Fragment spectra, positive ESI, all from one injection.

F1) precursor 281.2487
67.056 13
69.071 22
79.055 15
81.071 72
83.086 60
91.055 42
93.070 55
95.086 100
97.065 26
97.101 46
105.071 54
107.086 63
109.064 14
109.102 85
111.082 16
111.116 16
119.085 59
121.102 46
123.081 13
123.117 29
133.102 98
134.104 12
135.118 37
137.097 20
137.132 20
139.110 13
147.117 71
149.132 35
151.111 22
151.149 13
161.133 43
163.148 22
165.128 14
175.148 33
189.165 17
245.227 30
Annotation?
Composition C18H33O2+; not identified further. Class: Fatty Acyls. Confidence 1.00. Elutes at 8.5 min.
Fragment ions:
245.227 = C18H29+
165.128 = C11H17O+
163.148 = C12H19+
151.149 = C11H19+
151.111 = C10H15O+
149.132 = C11H17+
147.117 = C11H15+
137.132 = C10H17+
137.097 = C9H13O+
135.118 = C10H15+
133.102 = C10H13+
123.117 = C9H15+
123.081 = C8H11O+
121.102 = C9H13+
119.085 = C9H11+
111.116 = C8H15+
111.082 = C7H11O+
109.102 = C8H13+
109.064 = C7H9O+
107.086 = C8H11+
105.071 = C8H9+
97.101 = C7H13+
97.065 = C6H9O+
95.086 = C7H11+
93.070 = C7H9+
91.055 = C7H7+
83.086 = C6H11+
81.071 = C6H9+
79.055 = C6H7+
69.071 = C5H9+

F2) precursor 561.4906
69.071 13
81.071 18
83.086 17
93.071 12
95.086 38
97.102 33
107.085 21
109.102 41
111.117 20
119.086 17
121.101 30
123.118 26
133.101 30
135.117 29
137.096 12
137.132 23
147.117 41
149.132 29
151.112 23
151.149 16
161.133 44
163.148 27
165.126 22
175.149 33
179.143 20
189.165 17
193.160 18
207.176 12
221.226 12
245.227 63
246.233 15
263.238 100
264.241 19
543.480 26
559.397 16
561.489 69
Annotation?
Composition C36H65O4+; not identified further. Class: Fatty Acyls. Confidence 1.00. Elutes at 8.5 min.
Fragment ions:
561.489 = precursor
543.480 = C36H63O3+
263.238 = C18H31O+
245.227 = C18H29+
221.226 = C16H29+
207.176 = C14H23O+
193.160 = C13H21O+
189.165 = C14H21+
179.143 = C12H19O+
175.149 = C13H19+
165.126 = C11H17O+
163.148 = C12H19+
161.133 = C12H17+
151.149 = C11H19+
151.112 = C10H15O+
149.132 = C11H17+
147.117 = C11H15+
137.132 = C10H17+
137.096 = C9H13O+
135.117 = C10H15+
133.101 = C10H13+
123.118 = C9H15+
121.101 = C9H13+
119.086 = C9H11+
111.117 = C8H15+
109.102 = C8H13+
107.085 = C8H11+
97.102 = C7H13+
95.086 = C7H11+
93.071 = C7H9+
83.086 = C6H11+
81.071 = C6H9+
69.071 = C5H9+

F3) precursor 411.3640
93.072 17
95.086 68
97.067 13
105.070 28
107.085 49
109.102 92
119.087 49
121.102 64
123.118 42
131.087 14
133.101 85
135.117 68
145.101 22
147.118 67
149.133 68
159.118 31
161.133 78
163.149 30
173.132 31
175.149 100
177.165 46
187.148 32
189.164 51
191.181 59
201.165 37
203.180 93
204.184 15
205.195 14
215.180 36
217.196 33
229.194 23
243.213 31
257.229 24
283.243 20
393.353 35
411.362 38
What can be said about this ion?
Ion C29H47O+, likely [M+H]+ of C29H46O; structure open. Class: Prenol lipids. Confidence 0.83. Elutes at 8.6 min.
Fragment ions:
411.362 = precursor
393.353 = C29H45+
283.243 = C21H31+
243.213 = C18H27+
229.194 = C17H25+
217.196 = C16H25+
215.180 = C16H23+
205.195 = C15H25+
203.180 = C15H23+
201.165 = C15H21+
191.181 = C14H23+
189.164 = C14H21+
187.148 = C14H19+
177.165 = C13H21+
175.149 = C13H19+
173.132 = C13H17+
163.149 = C12H19+
161.133 = C12H17+
159.118 = C12H15+
149.133 = C11H17+
147.118 = C11H15+
145.101 = C11H13+
135.117 = C10H15+
133.101 = C10H13+
131.087 = C10H11+
123.118 = C9H15+
121.102 = C9H13+
119.087 = C9H11+
109.102 = C8H13+
107.085 = C8H11+
105.070 = C8H9+
95.086 = C7H11+
Ranked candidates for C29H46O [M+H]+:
CC1(C)CCC2CCC3(C)C(=CCC4C5(C)CCC(=O)C(C)(C)C5CCC43C)C2C1: 29%
CC1CCC2(C)CCC3(C)C(=CCC4C5(C)CCC(=O)C(C)C5CCC43C)C2C1C: 3%
not listed: 68%

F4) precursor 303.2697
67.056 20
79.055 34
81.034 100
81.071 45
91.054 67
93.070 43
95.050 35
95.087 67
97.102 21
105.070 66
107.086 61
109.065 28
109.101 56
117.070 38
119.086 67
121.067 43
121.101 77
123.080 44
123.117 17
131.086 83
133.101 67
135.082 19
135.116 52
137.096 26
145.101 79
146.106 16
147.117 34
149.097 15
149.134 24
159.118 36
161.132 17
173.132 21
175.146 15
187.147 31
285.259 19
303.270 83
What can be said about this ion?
Composition C21H35O+; not identified further. Confidence 0.99. Elutes at 8.6 min.
Fragment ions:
303.270 = precursor
285.259 = C21H33+
187.147 = C14H19+
173.132 = C13H17+
161.132 = C12H17+
159.118 = C12H15+
149.134 = C11H17+
149.097 = C10H13O+
147.117 = C11H15+
145.101 = C11H13+
137.096 = C9H13O+
135.116 = C10H15+
135.082 = C9H11O+
133.101 = C10H13+
131.086 = C10H11+
123.117 = C9H15+
123.080 = C8H11O+
121.101 = C9H13+
119.086 = C9H11+
117.070 = C9H9+
109.101 = C8H13+
109.065 = C7H9O+
107.086 = C8H11+
105.070 = C8H9+
97.102 = C7H13+
95.087 = C7H11+
95.050 = C6H7O+
93.070 = C7H9+
91.054 = C7H7+
81.071 = C6H9+
81.034 = C5H5O+
79.055 = C6H7+
67.056 = C5H7+

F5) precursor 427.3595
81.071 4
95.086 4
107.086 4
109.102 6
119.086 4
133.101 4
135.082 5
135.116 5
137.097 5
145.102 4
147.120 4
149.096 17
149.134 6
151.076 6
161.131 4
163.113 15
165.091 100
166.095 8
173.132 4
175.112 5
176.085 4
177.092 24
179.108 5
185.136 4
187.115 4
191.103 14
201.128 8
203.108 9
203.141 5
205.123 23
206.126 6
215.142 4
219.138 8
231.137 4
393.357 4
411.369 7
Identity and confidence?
Composition C29H47O2+; not identified further. Class: Prenol lipids. Confidence 0.94. Elutes at 8.7 min.
Fragment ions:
231.137 = C15H19O2+
219.138 = C14H19O2+
205.123 = C13H17O2+
203.108 = C13H15O2+
201.128 = C14H17O+
179.108 = C11H15O2+
177.092 = C11H13O2+
175.112 = C12H15O+
173.132 = C13H17+
165.091 = C10H13O2+
163.113 = C11H15O+
151.076 = C9H11O2+
149.134 = C11H17+
149.096 = C10H13O+
145.102 = C11H13+
137.097 = C9H13O+
135.116 = C10H15+
135.082 = C9H11O+
133.101 = C10H13+
119.086 = C9H11+
109.102 = C8H13+
Ranked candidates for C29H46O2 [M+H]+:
CC(C)=CCCC(C)=CCCC(C)CCCC1(C)CCc2c(C)c(O)c(C)c(C)c2O1: 48%
not listed: 52%

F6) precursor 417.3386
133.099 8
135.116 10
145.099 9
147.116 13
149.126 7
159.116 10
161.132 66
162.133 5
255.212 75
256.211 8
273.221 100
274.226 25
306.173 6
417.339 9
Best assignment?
C27H44O3, [M+H]+: Tigogenin or an isomer (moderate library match). CC1CCC2(OC1)OC1CC3C4CCC5CC(O)CCC5(C)C4CCC3(C)C1C2C. Belongs to Lipids and lipid-like molecules > Prenol lipids. Elutes at 8.7 min.
Fragment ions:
417.339 = precursor
273.221 = C19H29O+
255.212 = C19H27+
161.132 = C12H17+
159.116 = C12H15+
135.116 = C10H15+

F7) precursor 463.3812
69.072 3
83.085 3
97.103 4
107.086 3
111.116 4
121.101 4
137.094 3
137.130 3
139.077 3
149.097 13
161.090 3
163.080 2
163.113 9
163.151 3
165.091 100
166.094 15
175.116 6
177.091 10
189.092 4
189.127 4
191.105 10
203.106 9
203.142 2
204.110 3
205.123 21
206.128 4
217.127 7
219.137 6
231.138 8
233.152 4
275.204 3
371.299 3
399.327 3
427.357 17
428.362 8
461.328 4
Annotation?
Ion C29H51O4+, likely [M+H]+ of C29H50O4; structure open. Confidence 0.96. Elutes at 8.7 min.
Fragment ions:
427.357 = C29H47O2+
231.138 = C15H19O2+
219.137 = C14H19O2+
205.123 = C13H17O2+
203.106 = C13H15O2+
189.127 = C13H17O+
177.091 = C11H13O2+
165.091 = C10H13O2+
163.113 = C11H15O+
149.097 = C10H13O+
111.116 = C8H15+
Ranked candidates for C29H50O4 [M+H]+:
Cc1c(C)c2c(c(C)c1O)CCC(C)(CCCC(C)CCCC(C)(O)CCCC(C)(C)O)O2: 22%
Cc1c(C)c2c(c(C)c1O)CCC(C)(CCCC(C)CC(O)CC(C)CCCC(C)(C)O)O2: 5%
CC1=C(C)C(=O)C(CCC(C)(O)CCCC(C)CCCC(C)CCCC(C)CO)=C(C)C1=O: 4%
not listed: 69%

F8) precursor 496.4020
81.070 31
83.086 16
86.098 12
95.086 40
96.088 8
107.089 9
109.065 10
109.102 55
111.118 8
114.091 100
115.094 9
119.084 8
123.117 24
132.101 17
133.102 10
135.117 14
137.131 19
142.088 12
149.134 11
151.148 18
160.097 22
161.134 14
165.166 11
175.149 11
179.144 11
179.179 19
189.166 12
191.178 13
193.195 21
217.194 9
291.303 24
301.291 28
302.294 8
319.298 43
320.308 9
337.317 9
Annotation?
Neutral formula C29H53NO5 ([M+H]+); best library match Orlistat, SMILES CCCCCCCCCCCC(CC1OC(=O)C1CCCCCC)OC(=O)C(CC(C)C)N=CO. The spectrum does not place double bonds or branches. Compound class: Carboxylic acids and derivatives. Elutes at 8.8 min.
Fragment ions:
319.298 = C22H39O+
301.291 = C22H37+
291.303 = C21H39+
217.194 = C16H25+
193.195 = C14H25+
191.178 = C14H23+
189.166 = C14H21+
179.179 = C13H23+
179.144 = C12H19O+
175.149 = C13H19+
160.097 = C7H14NO3+
151.148 = C11H19+
142.088 = C7H12NO2+
137.131 = C10H17+
135.117 = C10H15+
133.102 = C10H13+
132.101 = C6H14NO2+
123.117 = C9H15+
114.091 = C6H12NO+
111.118 = C8H15+
109.102 = C8H13+
109.065 = C7H9O+
95.086 = C7H11+
86.098 = C5H12N+
83.086 = C6H11+
81.070 = C6H9+

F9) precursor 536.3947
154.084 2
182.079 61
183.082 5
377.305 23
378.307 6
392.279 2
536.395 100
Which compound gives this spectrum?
Ion C29H55NNaO6+, likely [M+Na]+ of C29H55NO6; structure open. Class: Carboxylic acids and derivatives. Confidence 0.95. Elutes at 8.8 min.
Fragment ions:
536.395 = precursor
392.279 = C21H39NNaO4+
182.079 = C7H13NNaO3+
Ranked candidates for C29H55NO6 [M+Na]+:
CCCCCCCCCCCC(CC(O)C(CCCCCC)C(=O)O)OC(=O)C(CC(C)C)NC=O: 46%
not listed: 54%

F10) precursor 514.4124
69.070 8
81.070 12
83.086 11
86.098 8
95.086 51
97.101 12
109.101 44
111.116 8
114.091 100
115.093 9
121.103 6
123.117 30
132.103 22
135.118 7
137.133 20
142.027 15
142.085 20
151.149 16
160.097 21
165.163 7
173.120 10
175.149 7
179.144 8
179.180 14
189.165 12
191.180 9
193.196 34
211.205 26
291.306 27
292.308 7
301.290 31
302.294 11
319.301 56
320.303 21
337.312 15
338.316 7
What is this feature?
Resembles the [M+H]+ spectrum of Orlistat (CCCCCCCCCCCC(CC1OC(=O)C1CCCCCC)OC(=O)C(CC(C)C)N=CO, m/z 496.3997); the precursor differs by +H2O. That gives C29H56NO6+. Probably water added: a hydrated form, or a less dehydrated ion of the same compound; the site is not known. The link is tentative. Elutes at 8.8 min.
Fragment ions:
337.312 = C22H41O2+
319.301 = C22H39O+
291.306 = C21H39+
211.205 = C14H27O+
193.196 = C14H25+
191.180 = C14H23+
189.165 = C14H21+
179.180 = C13H23+
179.144 = C12H19O+
175.149 = C13H19+
165.163 = C12H21+
160.097 = C7H14NO3+
151.149 = C11H19+
142.085 = C7H12NO2+
137.133 = C10H17+
135.118 = C10H15+
132.103 = C6H14NO2+
123.117 = C9H15+
114.091 = C6H12NO+
111.116 = C8H15+
109.101 = C8H13+
97.101 = C7H13+
95.086 = C7H11+
86.098 = C5H12N+
83.086 = C6H11+
81.070 = C6H9+
69.070 = C5H9+

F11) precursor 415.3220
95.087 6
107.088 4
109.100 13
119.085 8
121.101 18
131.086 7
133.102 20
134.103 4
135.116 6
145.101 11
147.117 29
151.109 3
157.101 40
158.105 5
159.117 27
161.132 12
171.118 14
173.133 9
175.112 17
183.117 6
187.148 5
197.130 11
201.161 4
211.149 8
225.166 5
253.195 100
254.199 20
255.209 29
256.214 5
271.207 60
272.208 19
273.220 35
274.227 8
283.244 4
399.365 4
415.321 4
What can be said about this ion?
Formula C27H42O3, ion [M+H]+. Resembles diosgenin (CC1CCC2(OC1)OC1CC3C4CC=C5CC(O)CCC5(C)C4CCC3(C)C1C2C) but not peak for peak; possibly an isomer. Elutes at 8.9 min.
Fragment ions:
415.321 = precursor
283.244 = C21H31+
271.207 = C19H27O+
253.195 = C19H25+
225.166 = C17H21+
211.149 = C16H19+
183.117 = C14H15+
175.112 = C12H15O+
173.133 = C13H17+
171.118 = C13H15+
161.132 = C12H17+
159.117 = C12H15+
157.101 = C12H13+
147.117 = C11H15+
145.101 = C11H13+
135.116 = C10H15+
133.102 = C10H13+
131.086 = C10H11+
121.101 = C9H13+
119.085 = C9H11+

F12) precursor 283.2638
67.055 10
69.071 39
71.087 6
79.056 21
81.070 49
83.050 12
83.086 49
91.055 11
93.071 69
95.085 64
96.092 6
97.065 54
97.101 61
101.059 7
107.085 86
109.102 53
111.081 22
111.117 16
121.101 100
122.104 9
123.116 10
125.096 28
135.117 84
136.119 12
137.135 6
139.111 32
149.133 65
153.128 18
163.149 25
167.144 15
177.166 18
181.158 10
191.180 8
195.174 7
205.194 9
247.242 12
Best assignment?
Ion C18H35O2+, likely [M+H]+ of C18H34O2; structure open. Class: Fatty Acyls. Confidence 0.86. Elutes at 9.0 min.
Fragment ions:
247.242 = C18H31+
205.194 = C15H25+
195.174 = C13H23O+
181.158 = C12H21O+
167.144 = C11H19O+
153.128 = C10H17O+
149.133 = C11H17+
139.111 = C9H15O+
135.117 = C10H15+
125.096 = C8H13O+
123.116 = C9H15+
121.101 = C9H13+
111.117 = C8H15+
111.081 = C7H11O+
109.102 = C8H13+
107.085 = C8H11+
101.059 = C5H9O2+
97.101 = C7H13+
97.065 = C6H9O+
95.085 = C7H11+
93.071 = C7H9+
91.055 = C7H7+
83.086 = C6H11+
83.050 = C5H7O+
81.070 = C6H9+
71.087 = C5H11+
69.071 = C5H9+
67.055 = C5H7+

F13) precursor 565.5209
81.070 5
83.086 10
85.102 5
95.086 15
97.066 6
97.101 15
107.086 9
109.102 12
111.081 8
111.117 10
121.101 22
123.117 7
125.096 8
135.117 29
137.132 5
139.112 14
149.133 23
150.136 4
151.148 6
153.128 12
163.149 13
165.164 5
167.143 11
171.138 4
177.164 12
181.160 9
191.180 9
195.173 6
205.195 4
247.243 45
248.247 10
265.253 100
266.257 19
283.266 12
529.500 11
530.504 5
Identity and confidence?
Composition C36H69O4+; not identified further. Class: Fatty Acyls. Confidence 1.00. Elutes at 9.0 min.
Fragment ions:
529.500 = C36H65O2+
283.266 = C18H35O2+
265.253 = C18H33O+
247.243 = C18H31+
205.195 = C15H25+
195.173 = C13H23O+
191.180 = C14H23+
181.160 = C12H21O+
177.164 = C13H21+
171.138 = C10H19O2+
167.143 = C11H19O+
165.164 = C12H21+
163.149 = C12H19+
153.128 = C10H17O+
151.148 = C11H19+
149.133 = C11H17+
139.112 = C9H15O+
137.132 = C10H17+
135.117 = C10H15+
125.096 = C8H13O+
123.117 = C9H15+
121.101 = C9H13+
111.117 = C8H15+
111.081 = C7H11O+
109.102 = C8H13+
107.086 = C8H11+
97.101 = C7H13+
97.066 = C6H9O+
95.086 = C7H11+
85.102 = C6H13+
83.086 = C6H11+
81.070 = C6H9+

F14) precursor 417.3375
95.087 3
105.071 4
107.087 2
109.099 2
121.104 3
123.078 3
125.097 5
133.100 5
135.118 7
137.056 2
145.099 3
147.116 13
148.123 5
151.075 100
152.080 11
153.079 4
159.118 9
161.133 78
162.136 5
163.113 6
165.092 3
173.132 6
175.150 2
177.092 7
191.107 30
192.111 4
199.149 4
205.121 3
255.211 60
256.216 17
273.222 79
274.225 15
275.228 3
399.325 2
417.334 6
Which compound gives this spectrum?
Precursor ion composition C27H45O3+; no structure assigned. Elutes at 9.1 min.
Fragment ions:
417.334 = precursor
273.222 = C19H29O+
255.211 = C19H27+
191.107 = C12H15O2+
177.092 = C11H13O2+
173.132 = C13H17+
163.113 = C11H15O+
161.133 = C12H17+
159.118 = C12H15+
151.075 = C9H11O2+
147.116 = C11H15+
135.118 = C10H15+
133.100 = C10H13+
125.097 = C8H13O+
105.071 = C8H9+

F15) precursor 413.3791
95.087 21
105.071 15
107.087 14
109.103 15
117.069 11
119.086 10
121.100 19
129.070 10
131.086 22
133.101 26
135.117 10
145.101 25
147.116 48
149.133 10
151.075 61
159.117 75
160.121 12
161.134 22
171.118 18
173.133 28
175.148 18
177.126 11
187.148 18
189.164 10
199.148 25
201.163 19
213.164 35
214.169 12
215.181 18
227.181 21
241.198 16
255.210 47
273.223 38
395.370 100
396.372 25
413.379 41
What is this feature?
Composition C29H49O+; not identified further. Class: Steroids and steroid derivatives. Confidence 0.99. Elutes at 9.2 min.
Fragment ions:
413.379 = precursor
395.370 = C29H47+
273.223 = C19H29O+
255.210 = C19H27+
227.181 = C17H23+
215.181 = C16H23+
213.164 = C16H21+
201.163 = C15H21+
199.148 = C15H19+
189.164 = C14H21+
187.148 = C14H19+
175.148 = C13H19+
173.133 = C13H17+
171.118 = C13H15+
159.117 = C12H15+
149.133 = C11H17+
147.116 = C11H15+
145.101 = C11H13+
135.117 = C10H15+
133.101 = C10H13+
131.086 = C10H11+
129.070 = C10H9+
119.086 = C9H11+
117.069 = C9H9+
109.103 = C8H13+
107.087 = C8H11+
105.071 = C8H9+
95.087 = C7H11+

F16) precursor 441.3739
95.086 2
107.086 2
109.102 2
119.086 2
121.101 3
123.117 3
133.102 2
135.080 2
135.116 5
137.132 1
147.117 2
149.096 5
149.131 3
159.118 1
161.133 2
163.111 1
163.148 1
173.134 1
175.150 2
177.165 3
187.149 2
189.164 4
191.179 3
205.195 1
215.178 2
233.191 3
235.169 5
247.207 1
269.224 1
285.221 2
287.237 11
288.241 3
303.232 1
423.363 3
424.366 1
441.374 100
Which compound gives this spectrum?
Tentative: 11-oxo-alpha-amyrin (C30H48O2, [M+H]+), CC1CCC2(C)CCC3(C)C(=CC(=O)C4C5(C)CCC(O)C(C)(C)C5CCC43C)C2C1C, or a close isomer. (Lipids and lipid-like molecules / Prenol lipids). Elutes at 9.4 min.
Fragment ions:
441.374 = precursor
423.363 = C30H47O+
287.237 = C20H31O+
247.207 = C17H27O+
235.169 = C15H23O2+
233.191 = C16H25O+
215.178 = C16H23+
191.179 = C14H23+
189.164 = C14H21+
187.149 = C14H19+
177.165 = C13H21+
175.150 = C13H19+
163.148 = C12H19+
163.111 = C11H15O+
161.133 = C12H17+
149.131 = C11H17+
149.096 = C10H13O+
147.117 = C11H15+
137.132 = C10H17+
135.116 = C10H15+
135.080 = C9H11O+
133.102 = C10H13+
123.117 = C9H15+
121.101 = C9H13+
119.086 = C9H11+
109.102 = C8H13+
107.086 = C8H11+
95.086 = C7H11+

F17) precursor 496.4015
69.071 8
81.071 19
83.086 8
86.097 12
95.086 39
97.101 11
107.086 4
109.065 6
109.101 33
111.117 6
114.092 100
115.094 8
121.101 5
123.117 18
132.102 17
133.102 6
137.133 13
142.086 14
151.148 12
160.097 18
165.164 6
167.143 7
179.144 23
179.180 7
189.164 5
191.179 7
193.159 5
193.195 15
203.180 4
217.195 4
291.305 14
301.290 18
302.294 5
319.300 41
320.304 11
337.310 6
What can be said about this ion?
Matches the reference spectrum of Orlistat. Formula C29H53NO5, ion [M+H]+, structure CCCCCCCCCCCC(CC1OC(=O)C1CCCCCC)OC(=O)C(CC(C)C)N=CO. Chain isomers are possible. Belongs to Organic acids and derivatives / Carboxylic acids and derivatives. Elutes at 9.5 min.
Fragment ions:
337.310 = C22H41O2+
319.300 = C22H39O+
301.290 = C22H37+
291.305 = C21H39+
217.195 = C16H25+
203.180 = C15H23+
193.195 = C14H25+
193.159 = C13H21O+
191.179 = C14H23+
189.164 = C14H21+
179.180 = C13H23+
179.144 = C12H19O+
167.143 = C11H19O+
165.164 = C12H21+
160.097 = C7H14NO3+
151.148 = C11H19+
142.086 = C7H12NO2+
137.133 = C10H17+
133.102 = C10H13+
132.102 = C6H14NO2+
123.117 = C9H15+
121.101 = C9H13+
114.092 = C6H12NO+
111.117 = C8H15+
109.101 = C8H13+
109.065 = C7H9O+
107.086 = C8H11+
97.101 = C7H13+
95.086 = C7H11+
86.097 = C5H12N+
83.086 = C6H11+
81.071 = C6H9+
69.071 = C5H9+

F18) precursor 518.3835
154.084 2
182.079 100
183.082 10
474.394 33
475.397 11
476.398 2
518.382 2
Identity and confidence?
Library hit: Orlistat; C29H53NO5; [M+Na]+; CCCCCCCCCCCC(CC1OC(=O)C1CCCCCC)OC(=O)C(CC(C)C)N=CO. Chain isomers are possible. Elutes at 9.5 min.
Fragment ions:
518.382 = precursor
474.394 = C28H53NNaO3+
182.079 = C7H13NNaO3+
154.084 = C6H13NNaO2+

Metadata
Sample origin: Homo sapiens
MS platform: maXis
Preparation in this study: Standard methanol extraction of feces; C18 reversed-phase UHPLC; Bruker maXis Impact Q-TOF, positive mode LC-MS/MS.
Study design: Untargeted LC-MS/MS metabolomics of human fecal samples extracted with methanol.
Method: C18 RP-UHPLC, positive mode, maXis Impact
Extract: methanol
Material: feces
Dataset: DDW fecal samples
Repository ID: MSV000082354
